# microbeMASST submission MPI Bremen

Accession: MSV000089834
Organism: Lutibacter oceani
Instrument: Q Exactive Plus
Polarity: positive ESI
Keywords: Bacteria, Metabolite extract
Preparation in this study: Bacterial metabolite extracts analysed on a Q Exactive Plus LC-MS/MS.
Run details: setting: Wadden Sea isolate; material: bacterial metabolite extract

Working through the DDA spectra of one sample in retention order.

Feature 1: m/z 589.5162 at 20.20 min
strong (>30%): 57.070 [C4H9+] 67.055 [C5H7+] 69.070 [C5H9+] 81.070 [C6H9+] 83.086 [C6H11+] 95.086 [C7H11+] 97.101 [C7H13+] 109.101 [C8H13+] 121.101 [C9H13+] 135.116 [C10H15+]
medium (5-30%): 55.055 [C4H7+] 111.116 [C8H15+] 123.116 [C9H15+] 149.132 [C11H17+]
Call: Composition C38H69O4+; not identified further. Class: Glycerolipids. Estimated probability 0.99.

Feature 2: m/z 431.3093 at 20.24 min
strong (>30%): 106.050 [C3H8NO3+] 145.060 [C5H9N2O3+]
medium (5-30%): 60.045 [C2H6NO+] 163.071 [C5H11N2O4+] 233.226 [C17H29+] 251.236 [C17H31O+] 280.262 [C18H34NO+] 298.273 [C18H36NO2+] 326.268 [C19H36NO3+] 395.290 [C22H39N2O4+] 413.299 [C22H41N2O5+]
weak (<5%): 97.101 116.034
Call: Likely formula C22H42N2O6 ([M+H]+, ion C22H43N2O6+). Class: Carboxylic acids and derivatives. Estimated probability 0.98.
Ranked candidates for C22H42N2O6 [M+H]+: N-3-hydroxy-13-methyl-hexadecanoyl glycyl-serine, CC(C)CCCCCCCCCCCC(O)CC(=O)NCC(=O)NC(CO)C(=O)O, p=0.30; CCCCCCCCCCCCCCC(O)CC(=O)NCC(=O)NC(CO)C(=O)O (in silico), p=0.03; CCCC(C)CCCCCCCCCC(O)CC(=O)NCC(=O)NC(CO)C(=O)O, p=0.03; something else, p=0.64

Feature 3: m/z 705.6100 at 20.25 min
strong (>30%): 115.086 [C5H11N2O+]
medium (5-30%): 70.065 [C4H8N+] 116.071 [C5H10NO2+] 387.334 405.345 [C25H45N2O2+] 406.330 [C25H44NO3+] 423.357 [C25H47N2O3+]
weak (<5%): 184.073 564.505
Call: Likely formula C43H80N2O5 ([M+H]+, ion C43H81N2O5+). Estimated probability 0.94.
Ranked candidates for C43H80N2O5 [M+H]+: CCCCCCCCC=CCCCCCCCC(=O)OC(CCCCCCCC=CCCCCCCCC)CC(=O)NC(CCCN)C(=O)O (in silico), p=0.19; CCCCCCCCC=CCCCCCCCC(=O)OC(C=CCCCCCCCC)CCCCCCCCC(=O)NC(CCCN)C(=O)O, p=0.06; something else, p=0.75

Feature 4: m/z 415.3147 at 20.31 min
strong (>30%): 130.049 [C5H8NO3+] 147.076 [C5H11N2O3+]
medium (5-30%): 84.045 [C4H6NO+] 101.071 [C4H9N2O+] 129.065 [C5H9N2O2+] 251.235 268.262 [C17H34NO+]
weak (<5%): 83.060 97.101 102.055 [C4H8NO2+] 121.101 233.226
Call: Likely formula C22H42N2O5 ([M+H]+, ion C22H43N2O5+). Estimated probability 0.99.
Ranked candidates for C22H42N2O5 [M+H]+: CCCCCCCCCCCCCCC(O)CC(=O)NC(CCC(N)=O)C(=O)O (in silico), p=0.14; something else, p=0.86

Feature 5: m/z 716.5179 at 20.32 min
strong (>30%): 575.501 [C37H67O4+]
medium (5-30%): 69.070 [C5H9+] 81.070 [C6H9+] 83.086 [C6H11+] 95.086 [C7H11+] 97.101 [C7H13+] 109.101 [C8H13+] 121.101 [C9H13+] 123.117 [C9H15+] 135.117 [C10H15+] 168.078 [C5H15NO3P+] 184.073 [C5H15NO4P+] 265.252 [C18H33O+] 522.447
Call: Composition C39H75NO8P+; not identified further. Estimated probability 1.00.

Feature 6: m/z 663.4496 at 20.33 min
strong (>30%): 495.264 [C30H40O4P+]
medium (5-30%): 439.202 [C26H32O4P+] 551.326 [C34H48O4P+]
weak (<5%): 383.139 [C22H24O4P+]
Call: [M+H]+ of Tris(2,4-di-tert-butylphenyl)phosphate (C42H63O4P); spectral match. CC(C)(C)c1ccc(OP(=O)(Oc2ccc(C(C)(C)C)cc2C(C)(C)C)Oc2ccc(C(C)(C)C)cc2C(C)(C)C)c(C(C)(C)C)c1

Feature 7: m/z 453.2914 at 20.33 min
strong (>30%): 453.292 [C22H42N2NaO6+ (precursor)]
medium (5-30%): 128.031 [C3H7NNaO3+] 366.260 [C19H37NNaO4+] 435.281 [C22H40N2NaO5+]
weak (<5%): 87.866 109.101 [C8H13+] 110.021 [C3H5NNaO2+] 227.063 [C7H12N2NaO5+] 348.249 [C19H35NNaO3+] 391.290
Call: Likely formula C22H42N2O6 ([M+Na]+, ion C22H42N2NaO6+). Estimated probability 1.00.
Ranked candidates for C22H42N2O6 [M+Na]+: N-3-hydroxy-13-methyl-hexadecanoyl glycyl-serine, CC(C)CCCCCCCCCCCC(O)CC(=O)NCC(=O)NC(CO)C(=O)O, p=0.44; CCCCCCCCCCCCCCC(O)CC(=O)NCC(=O)NC(CO)C(=O)O (in silico), p=0.05; something else, p=0.51

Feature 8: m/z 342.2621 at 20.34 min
strong (>30%): 76.040 [C2H6NO2+]
medium (5-30%): 67.055 [C5H7+] 69.070 [C5H9+] 81.070 [C6H9+] 83.086 [C6H11+] 95.086 [C7H11+] 109.101 [C8H13+] 121.101 [C9H13+] 123.116 [C9H15+] 133.101 [C10H13+] 135.116 [C10H15+] 149.132 [C11H17+] 231.210 [C17H27+] 249.221 [C17H29O+]
Call: Composition C19H36NO4+; not identified further. Class: Carboxylic acids and derivatives. Estimated probability 1.00.

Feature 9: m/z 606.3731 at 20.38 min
strong (>30%): 109.101 [C8H13+] 465.356 [C28H49O5+]
medium (5-30%): 66.922 67.055 [C5H7+] 81.070 [C6H9+] 83.086 [C6H11+] 95.085 [C7H11+] 135.116 [C10H15+] 155.106 [C9H15O2+] 173.117 [C9H17O3+] 184.073 [C5H15NO4P+] 237.220 [C16H29O+] 311.257 [C19H35O3+] 334.239
Call: Composition C30H57NO9P+; not identified further. Class: Glycerophospholipids. Estimated probability 0.97.

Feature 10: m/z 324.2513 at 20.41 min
strong (>30%): 76.040 [C2H6NO2+] 95.086 [C7H11+] 109.101 [C8H13+] 231.210 [C17H27+]
medium (5-30%): 67.055 [C5H7+] 69.070 [C5H9+] 81.070 [C6H9+] 83.086 [C6H11+] 123.117 [C9H15+] 133.101 [C10H13+] 149.132 [C11H17+] 161.131 [C12H17+] 249.220 [C17H29O+] 324.253 [C19H34NO3+ (precursor)]
Call: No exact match. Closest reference: 3-hydroxyhexadecanoyl glycine, CCCCCCCCCCCCCC(O)CC(=O)NCC(=O)O ([M+H-H2O]+ 312.2533), shifted by +12.0000 (+C). 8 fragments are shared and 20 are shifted. Ion formula C19H34NO3+.

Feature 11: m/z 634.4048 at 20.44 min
strong (>30%): 184.072 [C5H15NO4P+] 493.387 [C30H53O5+]
medium (5-30%): 67.055 [C5H7+] 81.070 [C6H9+] 87.044 [C4H7O2+] 95.086 [C7H11+] 103.039 [C4H7O3+] 109.101 [C8H13+] 121.101 [C9H13+] 137.132 [C10H17+] 147.116 [C11H15+]
weak (<5%): 71.049 [C4H7O+] 85.065 [C5H9O+] 233.189 [C16H25O+]
Call: Composition C32H61NO9P+; not identified further. Class: Glycerophospholipids. Estimated probability 0.96.

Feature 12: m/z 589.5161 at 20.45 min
strong (>30%): 55.055 [C4H7+] 57.070 [C4H9+] 67.055 [C5H7+] 69.070 [C5H9+] 81.070 [C6H9+] 83.086 [C6H11+] 95.086 [C7H11+] 97.101 [C7H13+] 109.101 [C8H13+] 111.117 [C8H15+] 121.101 [C9H13+] 123.117 [C9H15+] 135.116 [C10H15+] 589.515 [C38H69O4+ (precursor)]
Call: Composition C38H69O4+; not identified further. Estimated probability 0.99.

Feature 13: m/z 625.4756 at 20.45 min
strong (>30%): 106.050 [C3H8NO3+] 115.086 [C5H11N2O+] 145.060 [C5H9N2O3+] 223.205 [C15H27O+] 252.231 280.226 [C17H30NO2+]
medium (5-30%): 60.045 [C2H6NO+] 67.898 70.065 [C4H8N+] 83.086 [C6H11+] 298.237 [C17H32NO3+] 347.302 367.258 [C20H35N2O4+] 385.267
Call: Likely formula C35H64N2O7 ([M+H]+, ion C35H65N2O7+). Estimated probability 0.97.
Ranked candidates for C35H64N2O7 [M+H]+: CCCCCC=CCCCCCCCC(=O)OC(CCCCCCC)CCCCCCC(=O)NCC(=O)NC(CO)C(=O)O, p=0.18; CC(C)CCCCCCCC=CCCC(=O)OC(CCCCCCCCCC(C)C)CC(=O)NCC(=O)NC(CO)C(=O)O (in silico), p=0.09; something else, p=0.73

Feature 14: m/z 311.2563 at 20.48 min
strong (>30%): 57.034 [C3H5O+] 57.070 [C4H9+] 67.055 [C5H7+] 69.070 [C5H9+] 81.070 [C6H9+] 83.086 [C6H11+] 95.086 [C7H11+] 97.101 [C7H13+] 121.101 [C9H13+] 135.117 [C10H15+] 311.256 [C19H35O3+ (precursor)]
medium (5-30%): 107.086 [C8H11+] 109.101 [C8H13+] 149.132 [C11H17+]
Call: Composition C19H35O3+; not identified further. May be an in-source fragment. Estimated probability 1.00.

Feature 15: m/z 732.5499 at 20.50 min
strong (>30%): 58.066 [C3H8N+] 95.086 [C7H11+] 184.073 [C5H15NO4P+] 577.517 [C37H69O4+]
medium (5-30%): 57.070 [C4H9+] 67.055 [C5H7+] 69.070 [C5H9+] 71.086 [C5H11+] 81.070 [C6H9+] 83.086 [C6H11+] 85.101 [C6H13+] 97.101 [C7H13+] 109.101 [C8H13+] 239.237 [C16H31O+]
Call: Likely formula C40H78NO8P ([M+H]+, ion C40H79NO8P+). Class: Glycerophospholipids. Estimated probability 0.99.
Ranked candidates for C40H78NO8P [M+H]+: PE-NMe(18:0/16:1(9Z)), CCCCCCC=CCCCCCCCC(=O)OC(COC(=O)CCCCCCCCCCCCCCCCC)COP(=O)(O)OCCNC, p=0.19; PE-NMe(16:1(9Z)/18:0), CCCCCCC=CCCCCCCCC(=O)OCC(COP(=O)(O)OCCNC)OC(=O)CCCCCCCCCCCCCCCCC, p=0.16; something else, p=0.65

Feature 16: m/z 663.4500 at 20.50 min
strong (>30%): 495.264 [C30H40O4P+]
medium (5-30%): 439.202 [C26H32O4P+] 551.327 [C34H48O4P+]
weak (<5%): 383.139 [C22H24O4P+] 607.389 [C38H56O4P+]
Call: C42H63O4P, seen as [M+H]+. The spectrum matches Tris(2,4-di-tert-butylphenyl)phosphate, CC(C)(C)c1ccc(OP(=O)(Oc2ccc(C(C)(C)C)cc2C(C)(C)C)Oc2ccc(C(C)(C)C)cc2C(C)(C)C)c(C(C)(C)C)c1 (MSI level 2).

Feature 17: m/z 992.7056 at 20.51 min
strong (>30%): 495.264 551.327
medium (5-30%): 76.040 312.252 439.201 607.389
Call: Unknown.

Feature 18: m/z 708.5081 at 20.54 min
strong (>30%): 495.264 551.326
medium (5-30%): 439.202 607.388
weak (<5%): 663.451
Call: No confident match or formula.

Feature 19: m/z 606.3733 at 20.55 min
strong (>30%): 109.101 [C8H13+] 465.356 [C28H49O5+]
medium (5-30%): 67.055 [C5H7+] 81.070 [C6H9+] 83.086 [C6H11+] 95.086 [C7H11+] 97.101 [C7H13+] 121.101 [C9H13+] 155.106 [C9H15O2+] 173.116 [C9H17O3+] 184.073 [C5H15NO4P+] 237.220 [C16H29O+] 311.257 [C19H35O3+] 334.240
Call: Composition C30H57NO9P+; not identified further. Estimated probability 0.97.

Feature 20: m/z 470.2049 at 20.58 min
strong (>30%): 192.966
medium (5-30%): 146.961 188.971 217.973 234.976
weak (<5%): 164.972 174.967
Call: Unassigned.

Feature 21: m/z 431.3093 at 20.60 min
strong (>30%): 106.050 [C3H8NO3+] 145.060 [C5H9N2O3+]
medium (5-30%): 60.045 [C2H6NO+] 163.070 [C5H11N2O4+] 219.056 251.236 [C17H31O+] 280.263 [C18H34NO+] 298.274 [C18H36NO2+] 395.288 [C22H39N2O4+]
weak (<5%): 81.070 118.924 123.051 146.949
Call: Likely formula C22H42N2O6 ([M+H]+, ion C22H43N2O6+). Class: Carboxylic acids and derivatives. Estimated probability 0.99.
Ranked candidates for C22H42N2O6 [M+H]+: N-3-hydroxy-13-methyl-hexadecanoyl glycyl-serine, CC(C)CCCCCCCCCCCC(O)CC(=O)NCC(=O)NC(CO)C(=O)O, p=0.30; CCCC(C)CCCCCCCCCC(O)CC(=O)NCC(=O)NC(CO)C(=O)O, p=0.07; CCCCCCCCCCCCCCC(O)CC(=O)NCC(=O)NC(CO)C(=O)O (in silico), p=0.05; something else, p=0.58

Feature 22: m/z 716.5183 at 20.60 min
strong (>30%): 575.501 [C37H67O4+]
medium (5-30%): 67.055 [C5H7+] 69.070 [C5H9+] 81.070 [C6H9+] 83.086 [C6H11+] 95.086 [C7H11+] 97.101 [C7H13+] 109.101 [C8H13+] 121.101 [C9H13+] 135.116 [C10H15+] 168.077 [C5H15NO3P+] 184.073 [C5H15NO4P+] 237.221 [C16H29O+] 265.251 [C18H33O+]
Call: Composition C39H75NO8P+; not identified further. Estimated probability 1.00.

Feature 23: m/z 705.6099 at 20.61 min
strong (>30%): 70.065 [C4H8N+] 115.086 [C5H11N2O+]
medium (5-30%): 116.070 [C5H10NO2+] 184.072 [C9H12O4+•] 291.268 [C20H35O+] 387.334 405.346 [C25H45N2O2+] 406.330 [C25H44NO3+] 423.356 [C25H47N2O3+] 564.501
Call: Likely formula C43H80N2O5 ([M+H]+, ion C43H81N2O5+). Class: Carboxylic acids and derivatives. Estimated probability 0.94.
Ranked candidates for C43H80N2O5 [M+H]+: CCCCCCCCC=CCCCCCCCC(=O)OC(CCCCCCCC=CCCCCCCCC)CC(=O)NC(CCCN)C(=O)O (in silico), p=0.19; CCCCCCCCC=CCCCCCCCC(=O)OC(C=CCCCCCCCC)CCCCCCCCC(=O)NC(CCCN)C(=O)O, p=0.06; something else, p=0.75

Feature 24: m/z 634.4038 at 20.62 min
strong (>30%): 184.073 [C5H15NO4P+] 493.387 [C30H53O5+]
medium (5-30%): 67.055 [C5H7+] 81.070 [C6H9+] 83.086 [C6H11+] 85.065 [C5H9O+] 95.086 [C7H11+] 103.039 [C4H7O3+] 109.101 [C8H13+] 121.101 [C9H13+] 135.117 [C10H15+] 147.116 [C11H15+] 165.127 [C11H17O+] 237.220
Call: Composition C32H61NO9P+; not identified further. Class: Glycerophospholipids. Estimated probability 0.96.

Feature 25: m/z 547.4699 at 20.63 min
strong (>30%): 55.055 [C4H7+] 67.055 [C5H7+] 69.070 [C5H9+] 81.070 [C6H9+] 83.086 [C6H11+] 93.070 [C7H9+] 95.086 [C7H11+] 97.101 [C7H13+] 107.086 [C8H11+] 109.101 [C8H13+] 121.101 [C9H13+] 135.116 [C10H15+]
medium (5-30%): 123.117 [C9H15+] 237.220 [C16H29O+]
Call: Composition C35H63O4+; not identified further. Estimated probability 0.99.

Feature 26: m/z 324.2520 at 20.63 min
strong (>30%): 76.040 [C2H6NO2+] 81.070 [C6H9+] 95.086 [C7H11+] 109.101 [C8H13+] 278.247 [C18H32NO+]
medium (5-30%): 67.055 [C5H7+] 69.070 [C5H9+] 83.086 [C6H11+] 97.101 [C7H13+] 123.117 [C9H15+] 175.148 [C13H19+] 231.210 [C17H27+] 249.220 [C17H29O+] 324.251 [C19H34NO3+ (precursor)]
Call: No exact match. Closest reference: FA 17:2 amide of alanine ([M+H]+ 338.2690), shifted by -14.0157 (-CH2). (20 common, 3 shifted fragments) Likely C19H33NO3, observed as [M+H]+. Likely change: one CH2 fewer (demethylated form or lower homolog). The link is tentative.

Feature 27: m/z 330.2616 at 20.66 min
strong (>30%): 76.040 [C2H6NO2+]
medium (5-30%): 69.070 [C5H9+] 81.070 [C6H9+] 83.086 [C6H11+] 95.086 [C7H11+] 97.101 [C7H13+] 98.984 109.101 [C8H13+] 121.101 [C9H13+] 135.116 [C10H15+] 149.132 [C11H17+] 163.147 [C12H19+] 219.209 [C16H27+] 312.252 [C18H34NO3+]
Call: Putatively 3-hydroxyhexadecanoyl glycine (C18H35NO4, [M+H]+): C(CCCCC)CCCCCCCC(O)CC(=O)NCC(=O)O Chain, branch and double-bond positions are not determined.

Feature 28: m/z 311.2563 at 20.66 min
strong (>30%): 57.034 [C3H5O+] 67.055 [C5H7+] 69.070 [C5H9+] 81.070 [C6H9+] 83.086 [C6H11+] 95.086 [C7H11+] 97.101 [C7H13+] 121.101 [C9H13+] 135.116 [C10H15+] 311.256 [C19H35O3+ (precursor)]
medium (5-30%): 55.055 [C4H7+] 57.070 [C4H9+] 109.101 [C8H13+] 149.132 [C11H17+]
Call: Composition C19H35O3+; not identified further. May be an in-source fragment. Estimated probability 1.00.

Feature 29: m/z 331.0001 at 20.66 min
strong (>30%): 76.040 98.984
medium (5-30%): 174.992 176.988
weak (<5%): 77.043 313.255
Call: No confident match or formula.

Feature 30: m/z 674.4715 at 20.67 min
strong (>30%): 184.073 [C5H15NO4P+] 480.402 [C29H54NO4+] 533.455 [C34H61O4+]
medium (5-30%): 67.055 [C5H7+] 69.070 [C5H9+] 81.070 [C6H9+] 83.086 [C6H11+] 95.086 [C7H11+] 97.101 [C7H13+] 109.101 [C8H13+] 121.101 [C9H13+] 123.116 [C9H15+] 135.116 [C10H15+] 228.195 [C13H26NO2+]
Call: Composition C36H69NO8P+; not identified further. Estimated probability 0.98.
